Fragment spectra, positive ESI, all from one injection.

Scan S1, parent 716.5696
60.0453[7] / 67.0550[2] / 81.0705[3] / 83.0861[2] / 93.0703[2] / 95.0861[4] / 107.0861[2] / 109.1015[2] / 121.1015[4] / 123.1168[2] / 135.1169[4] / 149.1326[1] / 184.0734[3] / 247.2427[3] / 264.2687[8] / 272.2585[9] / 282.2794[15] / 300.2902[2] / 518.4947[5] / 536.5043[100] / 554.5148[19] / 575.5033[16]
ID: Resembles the [M+H]+ spectrum of HexCer 34:0;O4 (m/z 734.5777); the precursor differs by -H2O. (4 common, 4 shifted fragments) Ion formula C40H78NO9+. The link is tentative. Observed at 460 s.

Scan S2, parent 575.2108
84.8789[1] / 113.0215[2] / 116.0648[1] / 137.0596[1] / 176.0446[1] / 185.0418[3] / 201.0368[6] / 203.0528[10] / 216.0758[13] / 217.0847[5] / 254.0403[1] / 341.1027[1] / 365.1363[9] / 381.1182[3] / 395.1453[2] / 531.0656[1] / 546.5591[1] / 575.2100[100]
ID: C27H36NaO12+; most likely C27H36O12 as [M+Na]+. No structure assigned. Observed at 339 s.
Chance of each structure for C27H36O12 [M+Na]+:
0.13 C=CCc1cc(OC)c(OC(CO)C(OC2OC(CO)C(O)C(O)C2O)c2ccc(O)c(OC)c2)c(OC)c1 (in silico)
0.08 COCC=Cc1ccc(OC(CO)C(OC2OC(CO)C(O)C(O)C2O)c2ccc(O)c(OC)c2)c(OC)c1 (in silico)
0.79 something else

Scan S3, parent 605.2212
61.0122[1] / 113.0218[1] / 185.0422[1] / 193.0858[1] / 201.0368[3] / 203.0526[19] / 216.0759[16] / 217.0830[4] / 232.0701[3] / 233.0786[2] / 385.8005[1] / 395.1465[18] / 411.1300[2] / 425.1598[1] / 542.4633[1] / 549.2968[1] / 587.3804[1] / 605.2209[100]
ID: Main product ions: 395.1465 C21H24NaO6+, 203.0526 C6H12NaO6+. C28H38NaO13+; most likely C28H38O13 as [M+Na]+. No structure assigned. Observed at 337 s.
Chance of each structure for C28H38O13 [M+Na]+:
0.13 CC=Cc1cc(OC)c(OC(CO)C(OC2OC(CO)C(O)C(O)C2O)c2cc(OC)c(O)c(OC)c2)c(OC)c1 (in silico)
0.87 something else

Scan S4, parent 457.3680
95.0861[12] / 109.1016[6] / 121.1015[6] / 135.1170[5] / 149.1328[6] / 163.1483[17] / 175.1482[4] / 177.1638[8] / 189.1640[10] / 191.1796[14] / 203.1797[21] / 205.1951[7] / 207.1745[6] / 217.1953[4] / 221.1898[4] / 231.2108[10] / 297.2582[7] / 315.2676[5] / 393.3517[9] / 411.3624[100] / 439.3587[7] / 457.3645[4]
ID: Peaks explained: 411.3624 C29H47O+, 203.1797 C15H23+. C30H49O3+; most likely C30H48O3 as [M+H]+. No structure assigned. Class: Prenol lipids. Observed at 464 s.
Chance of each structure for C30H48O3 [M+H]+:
0.30 Oleanolic acid, CC1(C)CCC2(C(=O)O)CCC3(C)C(=CCC4C5(C)CCC(O)C(C)(C)C5CCC43C)C2C1
0.15 Ursolic acid, CC1CCC2(C(=O)O)CCC3(C)C(=CCC4C5(C)CCC(O)C(C)(C)C5CCC43C)C2C1C
0.08 CC(C)=C1CCC2(C(=O)O)CCC3(C)C(CCC4C5(C)CCC(O)C(C)(C)C5CCC43C)C12
0.04 28-oxoallobetulin, CC1(C)CCC23CCC4(C)C(CCC5C6(C)CCC(O)C(C)(C)C6CCC54C)C2C1OC3=O
0.03 Maprounic acid, CC1(C)CCC2(C(=O)O)CC=C3C(C)(CCC4C3(C)CCC3C(C)(C)C(O)CCC43C)C2C1
0.40 something else

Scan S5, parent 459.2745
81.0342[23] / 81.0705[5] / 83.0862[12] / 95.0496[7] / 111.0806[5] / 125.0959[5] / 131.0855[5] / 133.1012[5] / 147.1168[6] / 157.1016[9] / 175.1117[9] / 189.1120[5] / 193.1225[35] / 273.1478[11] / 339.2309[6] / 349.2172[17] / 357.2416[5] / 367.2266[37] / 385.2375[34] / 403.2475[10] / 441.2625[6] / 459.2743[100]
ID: Main product ions: 385.2375 C24H33O4+, 367.2266 C24H31O3+, 193.1225 C12H17O2+. Composition C27H39O6+; not identified further. Observed at 359 s.

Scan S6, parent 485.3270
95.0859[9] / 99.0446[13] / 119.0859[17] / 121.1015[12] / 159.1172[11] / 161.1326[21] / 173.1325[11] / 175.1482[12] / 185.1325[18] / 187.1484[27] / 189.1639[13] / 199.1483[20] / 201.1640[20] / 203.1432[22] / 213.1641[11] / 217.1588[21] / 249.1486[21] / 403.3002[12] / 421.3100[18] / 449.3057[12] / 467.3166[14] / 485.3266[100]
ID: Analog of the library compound (C=C(C)C1CCC2(C(=O)O)CCC3(C)C(CCC4C5(C)CCC(=O)C(C)(C)C5C(O)CC43C)C12); mass difference +13.9793, +O -H2. 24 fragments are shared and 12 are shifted. Likely C30H44O5, observed as [M+H]+. Likely change: CH2 oxidized to a carbonyl. The scaffold is a hypothesis. Observed at 375 s.

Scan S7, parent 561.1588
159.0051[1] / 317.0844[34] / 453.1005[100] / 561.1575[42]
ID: Assigned ions: 453.1005 C18H22NaO12+, 317.0844 C11H18NaO9+. C25H30NaO13+; most likely C25H30O13 as [M+Na]+. No structure assigned. Observed at 337 s.

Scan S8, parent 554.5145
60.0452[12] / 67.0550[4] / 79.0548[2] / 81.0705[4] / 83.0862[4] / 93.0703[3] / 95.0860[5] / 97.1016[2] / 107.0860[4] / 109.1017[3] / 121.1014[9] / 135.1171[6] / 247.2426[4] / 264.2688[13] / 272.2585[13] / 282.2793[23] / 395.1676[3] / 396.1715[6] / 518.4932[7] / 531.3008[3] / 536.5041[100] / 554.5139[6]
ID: Fragment formulas: 536.5041 C34H66NO3+, 282.2793 C18H36NO+, 272.2585 C16H34NO2+, 264.2688 C18H34N+, 121.1014 C9H13+, 60.0452 C2H6NO+. Composition C34H68NO4+; not identified further. Observed at 460 s.

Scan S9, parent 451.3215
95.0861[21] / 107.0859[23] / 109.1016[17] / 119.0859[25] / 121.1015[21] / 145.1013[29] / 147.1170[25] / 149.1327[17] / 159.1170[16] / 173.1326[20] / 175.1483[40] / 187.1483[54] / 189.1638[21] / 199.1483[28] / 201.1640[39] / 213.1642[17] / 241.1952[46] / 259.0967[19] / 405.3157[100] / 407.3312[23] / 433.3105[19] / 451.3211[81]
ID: [M+H]+ of C30H42O3. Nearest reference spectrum Dysolenticin B, CC12CCC(=O)C(C)(C)C1CC=C1C2CCC2(C)C(C3=CC(C=C(C)C)OC3=O)CCC12C; the fit is partial, so an isomer is as likely. Observed at 352 s.

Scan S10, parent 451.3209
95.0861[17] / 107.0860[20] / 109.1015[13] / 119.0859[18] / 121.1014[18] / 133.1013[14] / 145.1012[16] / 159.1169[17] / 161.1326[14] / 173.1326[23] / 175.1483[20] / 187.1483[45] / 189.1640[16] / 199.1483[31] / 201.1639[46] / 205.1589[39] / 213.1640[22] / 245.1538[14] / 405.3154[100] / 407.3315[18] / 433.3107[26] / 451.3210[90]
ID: Composition C30H43O3+; not identified further. Class: Prenol lipids. Observed at 400 s.

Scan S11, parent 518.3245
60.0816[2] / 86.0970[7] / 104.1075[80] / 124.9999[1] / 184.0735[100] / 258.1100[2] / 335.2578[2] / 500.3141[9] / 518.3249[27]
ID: Assigned ions: 500.3141 C26H47NO6P+, 184.0735 C5H15NO4P+, 104.1075 C5H14NO+, 86.0970 C5H12N+. LPC 18:3, C26H48NO7P, [M+H]+; lysophosphatidylcholine by its class-specific fragments. Observed at 459 s.

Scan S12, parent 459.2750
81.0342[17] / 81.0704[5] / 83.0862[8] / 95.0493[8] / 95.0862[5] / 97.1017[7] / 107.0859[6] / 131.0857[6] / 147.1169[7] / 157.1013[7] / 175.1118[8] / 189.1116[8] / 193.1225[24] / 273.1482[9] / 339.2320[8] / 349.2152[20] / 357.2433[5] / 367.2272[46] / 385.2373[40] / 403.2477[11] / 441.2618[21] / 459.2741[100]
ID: Assigned ions: 385.2373 C24H33O4+, 367.2272 C24H31O3+. Composition C27H39O6+; not identified further. Observed at 383 s.

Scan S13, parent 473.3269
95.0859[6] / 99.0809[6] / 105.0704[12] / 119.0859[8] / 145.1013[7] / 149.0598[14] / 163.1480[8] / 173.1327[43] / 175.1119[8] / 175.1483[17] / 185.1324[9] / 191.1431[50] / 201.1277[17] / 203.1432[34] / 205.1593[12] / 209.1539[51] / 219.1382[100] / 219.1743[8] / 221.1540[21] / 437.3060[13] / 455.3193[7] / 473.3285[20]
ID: Fragments: 219.1382 C14H19O2+, 209.1539 C13H21O2+, 191.1431 C13H19O+. Composition C29H45O5+; not identified further. Observed at 352 s.

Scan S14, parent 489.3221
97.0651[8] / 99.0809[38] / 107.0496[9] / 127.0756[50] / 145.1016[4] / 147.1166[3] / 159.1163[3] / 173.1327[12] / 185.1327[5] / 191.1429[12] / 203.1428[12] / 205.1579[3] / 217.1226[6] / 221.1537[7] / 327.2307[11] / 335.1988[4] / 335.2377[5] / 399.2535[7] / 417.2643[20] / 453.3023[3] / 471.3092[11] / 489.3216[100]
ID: Level 4: C29H45O6+. Observed at 370 s.

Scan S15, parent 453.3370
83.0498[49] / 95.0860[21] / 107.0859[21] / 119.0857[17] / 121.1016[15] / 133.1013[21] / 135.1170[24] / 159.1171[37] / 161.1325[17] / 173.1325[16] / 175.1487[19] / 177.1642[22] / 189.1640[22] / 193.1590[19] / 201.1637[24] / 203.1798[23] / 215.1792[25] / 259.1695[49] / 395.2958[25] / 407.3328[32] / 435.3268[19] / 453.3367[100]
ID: Assigned ions: 407.3328 C29H43O+, 395.2958 C27H39O2+, 259.1695 C17H23O2+, 215.1792 C16H23+, 159.1171 C12H15+, 83.0498 C5H7O+. Composition C30H45O3+; not identified further. Observed at 379 s.

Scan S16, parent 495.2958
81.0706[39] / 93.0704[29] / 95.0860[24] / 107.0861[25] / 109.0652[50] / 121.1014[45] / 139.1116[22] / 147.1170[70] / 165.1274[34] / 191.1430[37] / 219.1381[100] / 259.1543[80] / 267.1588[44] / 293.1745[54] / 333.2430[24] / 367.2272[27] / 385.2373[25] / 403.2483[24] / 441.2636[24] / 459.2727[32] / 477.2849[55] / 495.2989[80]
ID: Fragments: 259.1543 C13H23O5+, 219.1381 C14H19O2+. Composition C27H43O8+; not identified further. Observed at 384 s.

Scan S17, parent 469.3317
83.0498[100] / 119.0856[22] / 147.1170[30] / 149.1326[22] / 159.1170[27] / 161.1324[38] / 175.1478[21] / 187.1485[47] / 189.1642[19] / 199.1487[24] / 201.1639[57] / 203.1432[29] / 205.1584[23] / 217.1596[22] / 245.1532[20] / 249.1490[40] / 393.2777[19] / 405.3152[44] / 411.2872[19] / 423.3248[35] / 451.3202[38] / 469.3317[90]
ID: Composition C30H45O4+; not identified further. Observed at 428 s.

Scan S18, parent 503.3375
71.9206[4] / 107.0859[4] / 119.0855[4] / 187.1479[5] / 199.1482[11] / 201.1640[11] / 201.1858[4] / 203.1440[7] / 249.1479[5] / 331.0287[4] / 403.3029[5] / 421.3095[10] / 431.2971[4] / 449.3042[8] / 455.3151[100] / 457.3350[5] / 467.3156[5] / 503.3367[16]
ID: Tentative composition C30H47O6+. Observed at 375 s.

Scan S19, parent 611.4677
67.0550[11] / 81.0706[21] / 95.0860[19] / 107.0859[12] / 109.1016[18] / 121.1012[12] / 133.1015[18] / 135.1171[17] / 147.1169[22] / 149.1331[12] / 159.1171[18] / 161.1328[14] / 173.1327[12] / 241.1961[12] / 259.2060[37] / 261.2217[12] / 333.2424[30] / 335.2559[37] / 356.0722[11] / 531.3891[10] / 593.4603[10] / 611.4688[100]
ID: Composition C39H63O5+; not identified further. Observed at 465 s.

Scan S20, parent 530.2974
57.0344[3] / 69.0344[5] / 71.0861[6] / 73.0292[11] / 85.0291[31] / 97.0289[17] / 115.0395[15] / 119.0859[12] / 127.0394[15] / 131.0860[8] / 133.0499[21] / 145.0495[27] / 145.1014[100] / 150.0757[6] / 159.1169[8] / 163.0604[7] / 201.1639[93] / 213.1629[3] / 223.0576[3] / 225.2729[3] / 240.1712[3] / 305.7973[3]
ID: Fragment formulas: 201.1639 C15H21+, 145.1014 C11H13+. C26H44NO10+; most likely C26H40O10 as [M+NH4]+. No structure assigned. Observed at 381 s.

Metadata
Organism or sample type: Quercus muehlenbergii
Mass spectrometer: Orbitrap Fusion
Study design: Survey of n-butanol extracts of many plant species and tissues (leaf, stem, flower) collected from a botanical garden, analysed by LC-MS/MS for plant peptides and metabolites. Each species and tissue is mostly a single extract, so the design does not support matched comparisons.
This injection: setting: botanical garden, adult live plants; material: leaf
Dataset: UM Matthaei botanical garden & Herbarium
Keywords: Plant peptides
